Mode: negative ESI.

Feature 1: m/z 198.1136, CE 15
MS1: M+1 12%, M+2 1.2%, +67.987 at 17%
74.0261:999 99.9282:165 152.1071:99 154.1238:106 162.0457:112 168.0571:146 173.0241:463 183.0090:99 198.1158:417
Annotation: Composition C10H16NO3-; not identified further. Class: Carboxylic acids and derivatives. Estimated probability 0.91. Eluted at 358 s.
Assigned peaks: 74.0261: C2H4NO2- (C8H12O lost) | 152.1071: C9H14NO- (CH2O2 lost) | 154.1238: C9H16NO- (CO2 lost) | 198.1158: C10H16NO3- (precursor)

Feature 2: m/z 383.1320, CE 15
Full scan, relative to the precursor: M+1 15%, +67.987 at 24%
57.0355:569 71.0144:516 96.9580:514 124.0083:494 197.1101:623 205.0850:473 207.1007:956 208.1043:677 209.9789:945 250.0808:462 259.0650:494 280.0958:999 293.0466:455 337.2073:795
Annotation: Composition C16H24NaO9-; not identified further. This ion alone may not settle the call. Estimated probability 0.91. Eluted at 212 s.
Assigned peaks: 57.0355: C3H5O- | 71.0144: C3H3O2- | 205.0850: C10H14NaO3- (C6H10O6 lost) | 207.1007: C10H16NaO3- (C6H8O6 lost)

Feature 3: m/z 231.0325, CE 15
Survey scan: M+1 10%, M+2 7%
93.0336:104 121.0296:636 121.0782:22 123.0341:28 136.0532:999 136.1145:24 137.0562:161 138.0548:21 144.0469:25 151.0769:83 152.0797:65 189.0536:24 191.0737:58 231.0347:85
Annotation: C9H11O5S-; most likely C9H12O5S as [M-H]-. No structure assigned. Class: Organic sulfuric acids and derivatives. Estimated probability 0.97. Eluted at 271 s.
Assigned peaks: 93.0336: C6H5O- (C3H6O4S lost) | 121.0296: C7H5O2- (C2H6O3S lost) | 151.0769: C9H11O2- (SO3 lost) | 231.0347: C9H11O5S- (precursor)
Candidates for C9H12O5S [M-H]-, with the chance of each: (4-ethyl-2-methoxyphenyl)oxidanesulfonic acid, CCc1ccc(OS(=O)(=O)O)c(OC)c1: 0.45 | something else: 0.55

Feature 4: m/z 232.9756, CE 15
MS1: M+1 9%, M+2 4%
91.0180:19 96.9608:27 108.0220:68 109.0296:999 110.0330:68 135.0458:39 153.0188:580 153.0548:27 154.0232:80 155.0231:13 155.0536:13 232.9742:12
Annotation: Composition C7H5O7S-; not identified further. Class: Organic sulfuric acids and derivatives. Estimated probability 0.96. Eluted at 118 s.
Assigned peaks: 109.0296: C6H5O2- (CO5S lost) | 153.0188: C7H5O4- (SO3 lost) | 232.9742: C7H5O7S- (precursor)

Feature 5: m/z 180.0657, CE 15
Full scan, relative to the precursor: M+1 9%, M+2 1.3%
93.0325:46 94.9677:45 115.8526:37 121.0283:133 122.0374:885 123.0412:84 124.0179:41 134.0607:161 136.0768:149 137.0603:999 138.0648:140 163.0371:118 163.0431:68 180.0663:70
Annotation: Composition C9H10NO3-; not identified further. Estimated probability 1.00. Eluted at 157 s.
Assigned peaks: 121.0283: C7H5O2- (C2H5NO lost) | 134.0607: C8H8NO- (CH2O2 lost) | 136.0768: C8H10NO- (CO2 lost) | 137.0603: C8H9O2- (HNCO lost) | 180.0663: C9H10NO3- (precursor)

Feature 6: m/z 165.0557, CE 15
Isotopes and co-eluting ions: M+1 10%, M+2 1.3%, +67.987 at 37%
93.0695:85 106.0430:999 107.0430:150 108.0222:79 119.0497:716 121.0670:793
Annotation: Composition C9H9O3-; not identified further. Estimated probability 1.00. Eluted at 186 s.
Assigned peaks: 119.0497: C8H7O- (CH2O2 lost) | 121.0670: C8H9O- (CO2 lost)

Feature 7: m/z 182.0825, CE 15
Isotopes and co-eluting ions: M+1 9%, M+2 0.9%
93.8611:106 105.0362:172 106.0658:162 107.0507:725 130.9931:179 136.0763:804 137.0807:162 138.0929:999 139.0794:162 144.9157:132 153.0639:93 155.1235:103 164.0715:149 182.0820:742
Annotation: Composition C9H12NO3-; not identified further. Estimated probability 0.98. Eluted at 177 s.
Assigned peaks: 106.0658: C7H8N- (C2H4O3 lost) | 107.0507: C7H7O- (C2H5NO2 lost) | 136.0763: C8H10NO- (CH2O2 lost) | 138.0929: C8H12NO- (CO2 lost) | 164.0715: C9H10NO2- (H2O lost) | 182.0820: C9H12NO3- (precursor)

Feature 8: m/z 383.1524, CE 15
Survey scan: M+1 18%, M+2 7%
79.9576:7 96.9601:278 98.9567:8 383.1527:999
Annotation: C19H27O6S-; most likely C19H28O6S as [M-H]-. No structure assigned. Class: Steroids and steroid derivatives. Estimated probability 0.96. Eluted at 366 s.
Assigned peaks: 96.9601: HO4S- | 383.1527: C19H27O6S- (precursor)
Candidates for C19H28O6S [M-H]-, with the chance of each: 3beta-sulfooxy-16alpha-hydroxy-androst-5-en-17-one, CC12CCC3C(CC=C4CC(OS(=O)(=O)O)CCC43C)C1CC(O)C2=O: 0.19 | CC12CCC3C(C(O)C=C4CC(OS(=O)(=O)O)CCC43C)C1CCC2=O: 0.06 | 11-ketoetiocholanolone sulfate, CC12CC(=O)C3C(CCC4CC(OS(=O)(=O)O)CCC43C)C1CCC2=O: 0.05 | 19-hydroxy-17-oxoandrost-5-en-3-yl sulfuric acid, CC12CCC3C(CC=C4CC(OS(=O)(=O)O)CCC43CO)C1CCC2=O: 0.04 | CC12CCC3C(CC=C4CC(O)(OS(=O)(=O)O)CCC43C)C1CCC2=O: 0.04 | something else: 0.62

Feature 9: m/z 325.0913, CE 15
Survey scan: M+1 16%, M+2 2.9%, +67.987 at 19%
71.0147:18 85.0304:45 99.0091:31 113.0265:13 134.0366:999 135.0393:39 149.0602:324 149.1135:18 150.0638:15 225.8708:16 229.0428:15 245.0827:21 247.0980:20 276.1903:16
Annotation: C15H17O8-; most likely C15H18O8 as [M-H]-. No structure assigned. Class: Organooxygen compounds. Estimated probability 0.93. Eluted at 237 s.
Assigned peaks: 85.0304: C4H5O2- | 149.0602: C9H9O2- (C6H8O6 lost)
Candidates for C15H18O8 [M-H]-, with the chance of each: 4-vinylguaiacol glucuronide, C=Cc1ccc(OC2OC(C(=O)O)C(O)C(O)C2O)c(OC)c1: 0.45 | something else: 0.55

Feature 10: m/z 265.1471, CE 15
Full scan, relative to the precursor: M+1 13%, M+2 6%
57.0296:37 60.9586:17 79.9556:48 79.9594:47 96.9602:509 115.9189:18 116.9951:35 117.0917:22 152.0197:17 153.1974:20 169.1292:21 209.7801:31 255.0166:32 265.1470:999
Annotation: C12H25O4S-; most likely C12H26O4S as [M-H]-. No structure assigned. Class: Organic sulfuric acids and derivatives. Estimated probability 0.97. Eluted at 564 s.
Assigned peaks: 96.9602: HO4S- (C12H24 lost) | 117.0917: C6H13O2- (C6H12O2S lost) | 265.1470: C12H25O4S- (precursor)
Candidates for C12H26O4S [M-H]-, with the chance of each: Dodecyl sulfate, CCCCCCCCCCCCOS(=O)(=O)O: 0.25 | 2-ethyldecyl hydrogen sulfate, CCCCCCCCC(CC)COS(=O)(=O)O: 0.18 | 2-methylundecyl hydrogen sulfate, CCCCCCCCCC(C)COS(=O)(=O)O: 0.07 | 2-butyloctyl hydrogen sulfate, CCCCCCC(CCCC)COS(=O)(=O)O: 0.07 | 5-ethyldecyl hydrogen sulfate, CCCCCC(CC)CCCCOS(=O)(=O)O: 0.04 | something else: 0.39

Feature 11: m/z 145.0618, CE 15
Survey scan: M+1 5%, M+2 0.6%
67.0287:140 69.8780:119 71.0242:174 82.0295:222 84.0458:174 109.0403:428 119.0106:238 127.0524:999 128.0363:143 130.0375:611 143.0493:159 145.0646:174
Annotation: Composition C5H9N2O3-; not identified further. Class: Carboxylic acids and derivatives. Estimated probability 1.00. Eluted at 145 s.
Assigned peaks: 71.0242: C2H3N2O- (C3H6O2 lost) | 82.0295: C4H4NO- (CH5NO2 lost) | 84.0458: C4H6NO- (CH3NO2 lost) | 109.0403: C5H5N2O- (2 H2O lost) | 127.0524: C5H7N2O2- (H2O lost) | 128.0363: C5H6NO3- (NH3 lost)

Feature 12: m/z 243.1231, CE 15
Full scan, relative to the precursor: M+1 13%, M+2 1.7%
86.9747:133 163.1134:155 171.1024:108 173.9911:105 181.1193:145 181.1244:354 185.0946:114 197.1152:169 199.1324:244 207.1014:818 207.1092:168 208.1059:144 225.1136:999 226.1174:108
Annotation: [M-H]- of C12H20O5. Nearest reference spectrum 4-Oxododecanedioic acid, O=C(O)CCCCCCCC(=O)CCC(=O)O; the fit is partial, so an isomer is as likely. Belongs to Keto acids and derivatives. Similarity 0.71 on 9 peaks. Eluted at 271 s.
Assigned peaks: 163.1134: C11H15O- (CH4O4 lost) | 181.1244: C11H17O2- (CH2O3 lost) | 199.1324: C11H19O3- (CO2 lost) | 207.1014: C12H15O3- (2 H2O lost) | 225.1136: C12H17O4- (H2O lost)

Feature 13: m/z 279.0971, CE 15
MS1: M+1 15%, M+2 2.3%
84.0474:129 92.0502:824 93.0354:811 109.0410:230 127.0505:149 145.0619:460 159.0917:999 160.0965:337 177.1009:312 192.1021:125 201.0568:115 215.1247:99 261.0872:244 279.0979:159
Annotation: C13H15N2O5-; most likely C13H16N2O5 as [M-H]-. No structure assigned. Class: Carboxylic acids and derivatives. Estimated probability 0.95. Eluted at 165 s.
Assigned peaks: 92.0502: C6H6N- (C7H9NO5 lost) | 93.0354: C6H5O- (C7H10N2O4 lost) | 109.0410: C5H5N2O- (C8H10O4 lost) | 127.0505: C5H7N2O2- (C8H8O3 lost) | 145.0619: C5H9N2O3- (C8H6O2 lost) | 159.0917: C10H11N2- (C3H4O5 lost) | 192.1021: C11H14NO2- (C2HNO3 lost) | 201.0568: C12H9O3- (CH6N2O2 lost) | 261.0872: C13H13N2O4- (H2O lost) | 279.0979: C13H15N2O5- (precursor)
Candidates for C13H16N2O5 [M-H]-, with the chance of each: 5-amino-5-oxo-2-[(2-phenoxyacetyl)amino]pentanoic acid, NC(=O)CCC(NC(=O)COc1ccccc1)C(=O)O (in silico): 0.22 | something else: 0.78

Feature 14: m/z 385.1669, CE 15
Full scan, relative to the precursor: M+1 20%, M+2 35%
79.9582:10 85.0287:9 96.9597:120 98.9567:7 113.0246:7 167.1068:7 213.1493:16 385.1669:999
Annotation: C19H29O6S-; most likely C19H30O6S as [M-H]-. No structure assigned. Class: Steroids and steroid derivatives. Estimated probability 0.95. Eluted at 392 s.
Assigned peaks: 85.0287: C4H5O2- | 96.9597: HO4S- | 113.0246: C5H5O3- | 167.1068: C10H15O2- | 213.1493: C12H21O3- (C7H8O3S lost) | 385.1669: C19H29O6S- (precursor)
Candidates for C19H30O6S [M-H]-, with the chance of each: CC12CCC(OS(=O)(=O)O)CC1=CCC1C2CCC2(C)C(O)C(O)CC12: 0.10 | CC12CCC3C(CCC4C(O)C(OS(=O)(=O)O)CCC43C)C1CCC2=O: 0.08 | 11-beta-Hydroxyandrosterone-3-sulfate, CC12CC(O)C3C(CCC4CC(OS(=O)(=O)O)CCC43C)C1CCC2=O: 0.08 | CC12CCC(O)CC1=CC(O)C1C2CCC2(C)C(OS(=O)(=O)O)CCC12: 0.03 | something else: 0.71

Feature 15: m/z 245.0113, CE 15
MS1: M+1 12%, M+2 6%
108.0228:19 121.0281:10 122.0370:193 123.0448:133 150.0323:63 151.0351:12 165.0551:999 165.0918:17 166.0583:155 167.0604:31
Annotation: C9H9O6S-; most likely C9H10O6S as [M-H]-. No structure assigned. Estimated probability 0.80. Eluted at 169 s.
Assigned peaks: 123.0448: C7H7O2- (C2H2O4S lost) | 165.0551: C9H9O3- (SO3 lost)

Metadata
Mass spectrometer: Waters SYNAPT G2-S
